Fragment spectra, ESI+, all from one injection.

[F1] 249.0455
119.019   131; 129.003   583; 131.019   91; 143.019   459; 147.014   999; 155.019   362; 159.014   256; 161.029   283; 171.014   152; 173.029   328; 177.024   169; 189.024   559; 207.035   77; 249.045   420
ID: Unassigned. Elutes at 0.3 min.

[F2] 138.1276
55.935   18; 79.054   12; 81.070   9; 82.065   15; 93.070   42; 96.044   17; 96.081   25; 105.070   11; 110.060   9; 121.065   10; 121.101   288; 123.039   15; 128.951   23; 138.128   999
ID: Composition C9H16N+; not identified further. Elutes at 0.5 min.
Assigned peaks: m/z 138.128 C9H16N+ (precursor); m/z 121.101 C9H13+ loss of NH3; m/z 96.081 C6H10N+ loss of C3H6; m/z 93.070 C7H9+ loss of C2H7N; m/z 82.065 C5H8N+ loss of C4H8; m/z 79.054 C6H7+ loss of C3H9N

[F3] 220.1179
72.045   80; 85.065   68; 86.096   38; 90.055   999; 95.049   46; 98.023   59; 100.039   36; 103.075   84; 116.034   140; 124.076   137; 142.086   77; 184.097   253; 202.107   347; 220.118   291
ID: [M+H]+ of pantothenic acid (C9H17NO5); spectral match. C(=O)(O)CCNC(=O)C(O)C(C)(C)CO. Elutes at 0.5 min.
Assigned peaks: m/z 220.118 C9H18NO5+ (precursor); m/z 202.107 C9H16NO4+ loss of H2O; m/z 184.097 C9H14NO3+ loss of 2 H2O; m/z 142.086 C7H12NO2+ loss of C2H6O3; m/z 124.076 C7H10NO+ loss of C2H8O4; m/z 116.034 C4H6NO3+ (*C(=O)NCCC(=O)O); m/z 103.075 C5H11O2+ (*C(O)C(C)(C)CO); m/z 100.039 C4H6NO2+; m/z 98.023 C4H4NO2+; m/z 95.049 C6H7O+; m/z 90.055 C3H8NO2+; m/z 86.096 C5H12N+; m/z 85.065 C5H9O+; m/z 72.045 C3H6NO+

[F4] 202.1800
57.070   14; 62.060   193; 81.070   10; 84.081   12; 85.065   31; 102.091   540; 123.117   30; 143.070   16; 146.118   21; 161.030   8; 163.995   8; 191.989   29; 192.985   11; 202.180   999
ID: C11H23NO2, seen as [M+H]+. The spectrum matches 4-Hydroxy-1-(2-hydroxyethyl)-2,2,6,6-tetramethylpiperidine, CC1(C)CC(O)CC(C)(C)N1CCO (MSI level 2). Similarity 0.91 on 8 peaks. Elutes at 0.3 min.
Assigned peaks: m/z 202.180 C11H24NO2+ (precursor); m/z 146.118 C7H16NO2+ loss of C4H8; m/z 123.117 C9H15+ loss of C2H9NO2; m/z 102.091 C5H12NO+; m/z 85.065 C5H9O+; m/z 84.081 C5H10N+ tetrahydropyridinium (piperidine type); m/z 81.070 C6H9+; m/z 62.060 C2H8NO+

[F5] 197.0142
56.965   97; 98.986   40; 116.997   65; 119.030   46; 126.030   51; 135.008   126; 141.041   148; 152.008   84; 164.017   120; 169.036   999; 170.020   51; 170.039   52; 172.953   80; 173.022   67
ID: Unknown. Elutes at 0.3 min.

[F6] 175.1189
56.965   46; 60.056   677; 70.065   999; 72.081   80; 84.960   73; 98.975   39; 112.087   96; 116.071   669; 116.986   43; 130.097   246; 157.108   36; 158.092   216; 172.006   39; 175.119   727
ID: Level 2: Arginine | C6H14N4O2 | [M+H]+ | N(CCCC(N)C(=O)O)=C(N)N. Compound class: Organic acids and derivatives / Carboxylic acids and derivatives. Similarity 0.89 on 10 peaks. Elutes at 0.3 min.
Assigned peaks: m/z 175.119 C6H15N4O2+ (precursor); m/z 158.092 C6H12N3O2+ loss of NH3; m/z 157.108 C6H13N4O+ loss of H2O; m/z 130.097 C5H12N3O+ loss of CH3NO; m/z 116.071 C5H10NO2+ (*CCCC(N)C(=O)O); m/z 112.087 C5H10N3+ loss of CH5NO2; m/z 72.081 C4H10N+; m/z 70.065 C4H8N+

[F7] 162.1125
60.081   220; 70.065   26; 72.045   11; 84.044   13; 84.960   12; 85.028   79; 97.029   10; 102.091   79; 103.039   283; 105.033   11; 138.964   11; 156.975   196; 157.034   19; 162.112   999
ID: Composition C7H16NO3+; not identified further. Likely class: Organonitrogen compounds. Elutes at 0.3 min.
Assigned peaks: m/z 162.112 C7H16NO3+ (precursor); m/z 103.039 C4H7O3+ loss of C3H9N; m/z 102.091 C5H12NO+ loss of C2H4O2; m/z 85.028 C4H5O2+ loss of C3H11NO; m/z 84.044 C4H6NO+ loss of C3H10O2; m/z 70.065 C4H8N+ loss of C3H8O3; m/z 60.081 C3H10N+

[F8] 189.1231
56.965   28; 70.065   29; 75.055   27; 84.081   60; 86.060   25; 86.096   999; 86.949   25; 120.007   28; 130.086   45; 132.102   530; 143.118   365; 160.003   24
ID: Ion C8H17N2O3+, likely [M+H]+ of C8H16N2O3; structure open. Likely class: Carboxylic acids and derivatives. Elutes at 0.6 min.
Assigned peaks: m/z 143.118 C7H15N2O+ loss of CH2O2; m/z 132.102 C6H14NO2+ loss of C2H3NO; m/z 130.086 C6H12NO2+ loss of C2H5NO; m/z 86.096 C5H12N+; m/z 84.081 C5H10N+
Candidates for C8H16N2O3 [M+H]+, with the chance of each: Gly-Ile, CCC(C)C(NC(=O)CN)C(=O)O, p=0.15; Gly-Leu, CC(C)CC(NC(=O)CN)C(=O)O, p=0.12; not listed, p=0.73

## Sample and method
Source given for the study: environmental samples
Instrument: Q Exactive
Preparation in this study: Extraction in 7:3 MeOH:water (bulk) or 9:1 ethanol:water (swabs), Oasis HLB SPE, Vanquish UHPLC Kinetex C18, Q Exactive positive-mode DDA.
Method: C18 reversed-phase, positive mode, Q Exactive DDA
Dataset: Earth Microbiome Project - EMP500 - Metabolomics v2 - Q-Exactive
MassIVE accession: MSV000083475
